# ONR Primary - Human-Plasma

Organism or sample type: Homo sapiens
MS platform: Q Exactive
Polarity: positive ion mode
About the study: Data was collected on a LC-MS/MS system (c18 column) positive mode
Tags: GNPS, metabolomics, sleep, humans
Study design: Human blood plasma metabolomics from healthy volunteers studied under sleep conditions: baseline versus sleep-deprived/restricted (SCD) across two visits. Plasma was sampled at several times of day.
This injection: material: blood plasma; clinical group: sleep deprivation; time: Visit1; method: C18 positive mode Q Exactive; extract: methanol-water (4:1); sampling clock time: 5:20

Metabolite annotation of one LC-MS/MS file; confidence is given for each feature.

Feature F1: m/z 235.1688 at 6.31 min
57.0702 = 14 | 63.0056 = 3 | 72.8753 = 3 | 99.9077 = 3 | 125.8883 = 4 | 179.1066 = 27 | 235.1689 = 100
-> Likely formula C15H22O2 ([M+H]+, ion C15H23O2+).
Peak formulas, by exact mass: 57.0702 = C4H9+; 179.1066 = C11H15O2+ (C4H8 lost); 235.1689 = C15H23O2+ precursor
Structure candidates for C15H22O2 [M+H]+, most likely first: 3,5-Ditert-butyl-4-hydroxybenzaldehyde, CC(C)(C)c1cc(C=O)cc(C(C)(C)C)c1O, p=0.46; 3,5-Di-tert-butylsalicylaldehyde, CC(C)(C)c1cc(C=O)c(O)c(C(C)(C)C)c1, p=0.05; none of these, p=0.49

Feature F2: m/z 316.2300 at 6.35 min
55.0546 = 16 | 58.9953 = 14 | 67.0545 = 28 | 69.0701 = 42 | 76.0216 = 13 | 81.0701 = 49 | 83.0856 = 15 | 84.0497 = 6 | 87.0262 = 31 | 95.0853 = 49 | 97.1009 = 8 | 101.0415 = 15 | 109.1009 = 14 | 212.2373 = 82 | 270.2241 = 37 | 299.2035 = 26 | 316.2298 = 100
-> Likely formula C17H33NO2S ([M+H]+, ion C17H34NO2S+). Class: Carboxylic acids and derivatives.
Peak formulas, by exact mass: 55.0546 = C4H7+; 58.9953 = C2H3S+; 67.0545 = C5H7+; 69.0701 = C5H9+; 76.0216 = C2H6NS+; 81.0701 = C6H9+; 83.0856 = C6H11+; 87.0262 = C4H7S+; 95.0853 = C7H11+; 97.1009 = C7H13+; 101.0415 = C5H9S+; 109.1009 = C8H13+; 212.2373 = C14H30N+; 270.2241 = C16H32NS+ (CH2O2 lost); 299.2035 = C17H31O2S+ (NH3 lost); 316.2298 = C17H34NO2S+ precursor
Structure candidates for C17H33NO2S [M+H]+, most likely first: 2-tridecyl-1,3-thiazolidine-4-carboxylic acid, CCCCCCCCCCCCCC1NC(C(=O)O)CS1, p=0.42; none of these, p=0.58

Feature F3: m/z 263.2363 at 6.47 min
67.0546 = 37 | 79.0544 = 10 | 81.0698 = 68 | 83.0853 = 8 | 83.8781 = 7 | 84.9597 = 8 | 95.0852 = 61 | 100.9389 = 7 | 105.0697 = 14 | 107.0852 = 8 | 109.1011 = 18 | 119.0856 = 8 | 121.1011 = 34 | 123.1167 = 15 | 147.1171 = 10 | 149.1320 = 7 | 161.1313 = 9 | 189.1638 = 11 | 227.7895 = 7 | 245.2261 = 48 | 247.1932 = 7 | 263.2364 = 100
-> Ion formula C18H31O+; adduct and structure open.
Peak formulas, by exact mass: 67.0546 = C5H7+; 79.0544 = C6H7+; 81.0698 = C6H9+; 83.0853 = C6H11+; 95.0852 = C7H11+; 105.0697 = C8H9+; 107.0852 = C8H11+; 109.1011 = C8H13+; 119.0856 = C9H11+; 121.1011 = C9H13+; 123.1167 = C9H15+; 147.1171 = C11H15+; 149.1320 = C11H17+; 189.1638 = C14H21+ (C4H10O lost); 245.2261 = C18H29+ (H2O lost); 263.2364 = C18H31O+ precursor

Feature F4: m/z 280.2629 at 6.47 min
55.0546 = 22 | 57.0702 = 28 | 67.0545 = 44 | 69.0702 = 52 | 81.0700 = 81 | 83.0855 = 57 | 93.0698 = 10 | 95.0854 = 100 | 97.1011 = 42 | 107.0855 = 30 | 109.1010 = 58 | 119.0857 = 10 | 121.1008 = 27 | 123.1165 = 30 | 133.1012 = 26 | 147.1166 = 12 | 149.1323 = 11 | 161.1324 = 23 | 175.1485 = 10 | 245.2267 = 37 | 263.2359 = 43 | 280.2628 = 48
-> Ion formula C18H34NO+; adduct and structure open.
Peak formulas, by exact mass: 55.0546 = C4H7+; 57.0702 = C4H9+; 67.0545 = C5H7+; 69.0702 = C5H9+; 81.0700 = C6H9+; 83.0855 = C6H11+; 93.0698 = C7H9+; 95.0854 = C7H11+; 97.1011 = C7H13+; 107.0855 = C8H11+; 109.1010 = C8H13+; 119.0857 = C9H11+; 121.1008 = C9H13+; 123.1165 = C9H15+; 133.1012 = C10H13+; 147.1166 = C11H15+; 149.1323 = C11H17+; 245.2267 = C18H29+ (H2O + NH3 lost); 263.2359 = C18H31O+ (NH3 lost); 280.2628 = C18H34NO+ precursor

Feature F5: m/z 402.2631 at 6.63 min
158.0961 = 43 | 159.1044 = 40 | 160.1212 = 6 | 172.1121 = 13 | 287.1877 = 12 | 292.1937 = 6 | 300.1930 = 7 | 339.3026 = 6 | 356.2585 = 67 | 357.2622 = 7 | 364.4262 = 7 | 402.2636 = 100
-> Likely formula C24H35NO4 ([M+H]+, ion C24H36NO4+). Class: Carboxylic acids and derivatives.
Peak formulas, by exact mass: 158.0961 = C11H12N+; 159.1044 = C11H13N+•; 172.1121 = C12H14N+; 287.1877 = C18H25NO2+•; 356.2585 = C23H34NO2+ (CH2O2 lost); 402.2636 = C24H36NO4+ precursor

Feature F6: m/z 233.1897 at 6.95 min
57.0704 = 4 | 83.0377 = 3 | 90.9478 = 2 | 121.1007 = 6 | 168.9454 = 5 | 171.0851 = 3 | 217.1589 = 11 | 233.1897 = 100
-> Ion formula C16H25O+; adduct and structure open.
Peak formulas, by exact mass: 57.0704 = C4H9+; 121.1007 = C9H13+; 217.1589 = C15H21O+ (CH4 lost); 233.1897 = C16H25O+ precursor

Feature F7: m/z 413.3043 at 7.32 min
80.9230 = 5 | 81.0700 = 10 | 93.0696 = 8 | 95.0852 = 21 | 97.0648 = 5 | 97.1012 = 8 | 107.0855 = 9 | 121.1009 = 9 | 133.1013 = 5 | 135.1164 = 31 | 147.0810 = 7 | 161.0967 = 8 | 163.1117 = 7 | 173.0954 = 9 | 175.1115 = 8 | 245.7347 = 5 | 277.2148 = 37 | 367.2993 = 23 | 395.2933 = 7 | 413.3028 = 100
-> Ion formula C27H41O3+; adduct and structure open. Class: Steroids and steroid derivatives.
Peak formulas, by exact mass: 81.0700 = C6H9+; 93.0696 = C7H9+; 95.0852 = C7H11+; 97.0648 = C6H9O+; 97.1012 = C7H13+; 107.0855 = C8H11+; 121.1009 = C9H13+; 133.1013 = C10H13+; 135.1164 = C10H15+; 147.0810 = C10H11O+; 161.0967 = C11H13O+; 163.1117 = C11H15O+; 173.0954 = C12H13O+; 175.1115 = C12H15O+; 277.2148 = C18H29O2+; 367.2993 = C26H39O+ (CH2O2 lost); 395.2933 = C27H39O2+ (H2O lost); 413.3028 = C27H41O3+ precursor

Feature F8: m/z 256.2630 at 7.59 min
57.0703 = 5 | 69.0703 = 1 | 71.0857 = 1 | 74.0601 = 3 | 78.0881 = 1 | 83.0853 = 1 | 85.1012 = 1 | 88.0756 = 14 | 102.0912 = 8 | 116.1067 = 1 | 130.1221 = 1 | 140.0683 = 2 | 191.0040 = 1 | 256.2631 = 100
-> [M+H]+, C16H33NO, CCCCCCCCCCCCCCCC(N)=O, Palmitamide [level 2] Shorthand FA 16:0 amide. Chain isomers are possible.
Peak formulas, by exact mass: 57.0703 = C4H9+; 69.0703 = C5H9+; 71.0857 = C5H11+; 74.0601 = C3H8NO+; 83.0853 = C6H11+; 85.1012 = C6H13+; 88.0756 = C4H10NO+; 102.0912 = C5H12NO+; 116.1067 = C6H14NO+; 130.1221 = C7H16NO+; 256.2631 = C16H34NO+ precursor

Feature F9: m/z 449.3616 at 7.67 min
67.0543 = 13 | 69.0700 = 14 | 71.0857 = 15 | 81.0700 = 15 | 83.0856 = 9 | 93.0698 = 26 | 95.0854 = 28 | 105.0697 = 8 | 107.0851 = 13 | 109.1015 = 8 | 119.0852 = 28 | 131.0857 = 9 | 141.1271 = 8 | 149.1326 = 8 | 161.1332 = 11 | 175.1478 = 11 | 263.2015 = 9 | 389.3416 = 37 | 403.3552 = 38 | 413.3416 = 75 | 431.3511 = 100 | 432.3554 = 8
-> Ion formula C28H49O4+; adduct and structure open.
Peak formulas, by exact mass: 67.0543 = C5H7+; 69.0700 = C5H9+; 71.0857 = C5H11+; 81.0700 = C6H9+; 83.0856 = C6H11+; 93.0698 = C7H9+; 95.0854 = C7H11+; 105.0697 = C8H9+; 107.0851 = C8H11+; 109.1015 = C8H13+; 119.0852 = C9H11+; 131.0857 = C10H11+; 141.1271 = C9H17O+; 149.1326 = C11H17+; 161.1332 = C12H17+; 175.1478 = C13H19+; 389.3416 = C26H45O2+ (C2H4O2 lost); 403.3552 = C27H47O2+ (CH2O2 lost); 413.3416 = C28H45O2+ (2 H2O lost); 431.3511 = C28H47O3+ (H2O lost)

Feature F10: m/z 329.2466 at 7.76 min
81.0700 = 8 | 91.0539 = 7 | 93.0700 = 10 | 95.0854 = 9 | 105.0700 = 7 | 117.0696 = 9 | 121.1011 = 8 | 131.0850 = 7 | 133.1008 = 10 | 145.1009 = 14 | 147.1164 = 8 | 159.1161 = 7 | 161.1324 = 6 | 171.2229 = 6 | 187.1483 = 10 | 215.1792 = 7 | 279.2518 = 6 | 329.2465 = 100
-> Ion formula C22H33O2+; adduct and structure open.
Peak formulas, by exact mass: 81.0700 = C6H9+; 91.0539 = C7H7+; 93.0700 = C7H9+; 95.0854 = C7H11+; 105.0700 = C8H9+; 117.0696 = C9H9+; 121.1011 = C9H13+; 131.0850 = C10H11+; 133.1008 = C10H13+; 145.1009 = C11H13+; 147.1164 = C11H15+; 159.1161 = C12H15+; 161.1324 = C12H17+; 187.1483 = C14H19+; 215.1792 = C16H23+; 329.2465 = C22H33O2+ precursor

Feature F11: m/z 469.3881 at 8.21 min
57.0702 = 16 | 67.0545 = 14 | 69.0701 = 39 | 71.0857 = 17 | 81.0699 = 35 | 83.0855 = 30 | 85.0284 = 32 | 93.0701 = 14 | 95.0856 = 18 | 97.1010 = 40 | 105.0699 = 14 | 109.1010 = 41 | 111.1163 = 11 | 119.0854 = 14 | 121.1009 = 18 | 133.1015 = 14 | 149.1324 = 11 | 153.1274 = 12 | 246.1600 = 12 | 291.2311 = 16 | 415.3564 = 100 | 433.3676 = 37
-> Formula C28H52O5 ([M+H]+), rings plus double bonds: 3. No structure assigned.
Peak formulas, by exact mass: 57.0702 = C4H9+; 67.0545 = C5H7+; 69.0701 = C5H9+; 71.0857 = C5H11+; 81.0699 = C6H9+; 83.0855 = C6H11+; 85.0284 = C4H5O2+; 93.0701 = C7H9+; 95.0856 = C7H11+; 97.1010 = C7H13+; 105.0699 = C8H9+; 109.1010 = C8H13+; 111.1163 = C8H15+; 119.0854 = C9H11+; 121.1009 = C9H13+; 133.1015 = C10H13+; 149.1324 = C11H17+; 153.1274 = C10H17O+; 415.3564 = C28H47O2+ (3 H2O lost); 433.3676 = C28H49O3+ (2 H2O lost)

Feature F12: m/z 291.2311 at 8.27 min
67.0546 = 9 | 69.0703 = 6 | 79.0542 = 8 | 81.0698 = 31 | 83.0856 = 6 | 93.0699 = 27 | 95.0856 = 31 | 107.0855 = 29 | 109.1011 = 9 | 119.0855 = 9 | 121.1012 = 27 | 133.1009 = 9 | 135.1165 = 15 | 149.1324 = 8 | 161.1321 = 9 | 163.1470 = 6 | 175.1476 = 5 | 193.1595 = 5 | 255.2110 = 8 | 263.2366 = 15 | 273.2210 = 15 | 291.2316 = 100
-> Ion formula C19H31O2+; adduct and structure open.
Peak formulas, by exact mass: 67.0546 = C5H7+; 69.0703 = C5H9+; 79.0542 = C6H7+; 81.0698 = C6H9+; 83.0856 = C6H11+; 93.0699 = C7H9+; 95.0856 = C7H11+; 107.0855 = C8H11+; 109.1011 = C8H13+; 119.0855 = C9H11+; 121.1012 = C9H13+; 133.1009 = C10H13+; 135.1165 = C10H15+; 149.1324 = C11H17+; 161.1321 = C12H17+; 163.1470 = C12H19+; 175.1476 = C13H19+; 255.2110 = C19H27+ (2 H2O lost); 263.2366 = C18H31O+ (CO lost); 273.2210 = C19H29O+ (H2O lost); 291.2316 = C19H31O2+ precursor

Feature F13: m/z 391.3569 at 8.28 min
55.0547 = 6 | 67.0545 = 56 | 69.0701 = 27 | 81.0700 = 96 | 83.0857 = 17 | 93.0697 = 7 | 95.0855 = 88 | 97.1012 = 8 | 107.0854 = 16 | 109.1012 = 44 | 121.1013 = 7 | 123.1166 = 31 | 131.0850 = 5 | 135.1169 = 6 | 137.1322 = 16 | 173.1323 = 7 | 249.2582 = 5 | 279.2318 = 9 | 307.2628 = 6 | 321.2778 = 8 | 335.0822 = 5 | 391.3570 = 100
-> Ion formula C26H47O2+; adduct and structure open.
Peak formulas, by exact mass: 55.0547 = C4H7+; 67.0545 = C5H7+; 69.0701 = C5H9+; 81.0700 = C6H9+; 83.0857 = C6H11+; 93.0697 = C7H9+; 95.0855 = C7H11+; 97.1012 = C7H13+; 107.0854 = C8H11+; 109.1012 = C8H13+; 121.1013 = C9H13+; 123.1166 = C9H15+; 131.0850 = C10H11+; 135.1169 = C10H15+; 137.1322 = C10H17+; 173.1323 = C13H17+; 249.2582 = C18H33+; 279.2318 = C18H31O2+; 307.2628 = C20H35O2+ (C6H12 lost); 321.2778 = C21H37O2+ (C5H10 lost); 391.3570 = C26H47O2+ precursor

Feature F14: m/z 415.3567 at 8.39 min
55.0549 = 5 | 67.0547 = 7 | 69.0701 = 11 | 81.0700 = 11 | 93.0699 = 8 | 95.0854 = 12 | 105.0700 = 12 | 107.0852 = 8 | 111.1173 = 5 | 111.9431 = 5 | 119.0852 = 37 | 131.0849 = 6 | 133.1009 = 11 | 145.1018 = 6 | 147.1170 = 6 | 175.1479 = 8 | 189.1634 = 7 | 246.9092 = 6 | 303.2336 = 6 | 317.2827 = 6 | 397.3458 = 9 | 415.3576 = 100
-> Ion formula C28H47O2+; adduct and structure open.
Peak formulas, by exact mass: 55.0549 = C4H7+; 67.0547 = C5H7+; 69.0701 = C5H9+; 81.0700 = C6H9+; 93.0699 = C7H9+; 95.0854 = C7H11+; 105.0700 = C8H9+; 107.0852 = C8H11+; 111.1173 = C8H15+; 119.0852 = C9H11+; 131.0849 = C10H11+; 133.1009 = C10H13+; 145.1018 = C11H13+; 147.1170 = C11H15+; 175.1479 = C13H19+; 189.1634 = C14H21+; 317.2827 = C22H37O+ (C6H10O lost); 397.3458 = C28H45O+ (H2O lost); 415.3576 = C28H47O2+ precursor

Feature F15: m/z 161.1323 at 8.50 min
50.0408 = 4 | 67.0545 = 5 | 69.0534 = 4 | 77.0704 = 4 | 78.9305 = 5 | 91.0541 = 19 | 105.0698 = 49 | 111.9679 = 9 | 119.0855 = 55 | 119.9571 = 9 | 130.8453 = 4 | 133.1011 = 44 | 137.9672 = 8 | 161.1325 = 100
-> Ion formula C12H17+; adduct and structure open.
Peak formulas, by exact mass: 67.0545 = C5H7+ (C7H10 lost); 91.0541 = C7H7+ (C5H10 lost); 105.0698 = C8H9+ (C4H8 lost); 119.0855 = C9H11+ (C3H6 lost); 133.1011 = C10H13+ (C2H4 lost); 161.1325 = C12H17+ precursor
Structure candidates for C12H18O [M+H-H2O]+, most likely first: CC1(C)C2CC=C(C3(O)CC3)C1C2, p=0.06; 2-ethenyl-6-ethylidenebicyclo[2.2.2]octan-2-ol, C=CC1(O)CC2CCC1C(=CC)C2, p=0.06; none of these, p=0.88

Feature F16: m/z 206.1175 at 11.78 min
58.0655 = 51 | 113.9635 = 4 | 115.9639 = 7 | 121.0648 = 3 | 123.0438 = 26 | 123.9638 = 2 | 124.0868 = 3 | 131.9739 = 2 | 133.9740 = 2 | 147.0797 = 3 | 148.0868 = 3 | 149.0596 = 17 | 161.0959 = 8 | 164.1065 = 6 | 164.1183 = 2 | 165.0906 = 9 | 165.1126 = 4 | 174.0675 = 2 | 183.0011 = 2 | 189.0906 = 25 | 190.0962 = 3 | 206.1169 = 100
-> Ion formula C12H16NO2+; adduct and structure open.
Peak formulas, by exact mass: 58.0655 = C3H8N+; 121.0648 = C8H9O+ (C4H7NO lost); 123.0438 = C7H7O2+ (C5H9N lost); 147.0797 = C10H11O+ (C2H5NO lost); 149.0596 = C9H9O2+ (C3H7N lost); 161.0959 = C11H13O+ (CH3NO lost); 164.1065 = C10H14NO+ (C2H2O lost); 165.0906 = C10H13O2+ (C2H3N lost); 189.0906 = C12H13O2+ (NH3 lost); 206.1169 = C12H16NO2+ precursor

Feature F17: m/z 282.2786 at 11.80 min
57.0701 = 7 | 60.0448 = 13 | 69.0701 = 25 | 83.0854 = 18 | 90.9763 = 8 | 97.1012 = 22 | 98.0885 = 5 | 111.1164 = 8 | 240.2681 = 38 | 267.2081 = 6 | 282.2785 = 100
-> Ion formula C18H36NO+; adduct and structure open.
Peak formulas, by exact mass: 57.0701 = C4H9+; 60.0448 = C2H6NO+; 69.0701 = C5H9+; 83.0854 = C6H11+; 97.1012 = C7H13+; 111.1164 = C8H15+; 240.2681 = C16H34N+ (C2H2O lost); 282.2785 = C18H36NO+ precursor

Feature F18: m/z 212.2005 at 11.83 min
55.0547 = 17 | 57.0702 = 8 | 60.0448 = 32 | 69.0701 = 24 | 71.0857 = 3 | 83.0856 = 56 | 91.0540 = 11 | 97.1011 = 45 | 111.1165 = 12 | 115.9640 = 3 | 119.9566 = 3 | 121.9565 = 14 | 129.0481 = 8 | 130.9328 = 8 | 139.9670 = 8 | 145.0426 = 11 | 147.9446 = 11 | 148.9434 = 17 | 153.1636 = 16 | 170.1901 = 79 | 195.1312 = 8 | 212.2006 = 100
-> Ion formula C13H26NO+; adduct and structure open.
Peak formulas, by exact mass: 55.0547 = C4H7+; 57.0702 = C4H9+; 60.0448 = C2H6NO+; 69.0701 = C5H9+; 71.0857 = C5H11+; 83.0856 = C6H11+; 91.0540 = C7H7+; 97.1011 = C7H13+; 111.1165 = C8H15+; 153.1636 = C11H21+ (C2H5NO lost); 170.1901 = C11H24N+ (C2H2O lost); 212.2006 = C13H26NO+ precursor
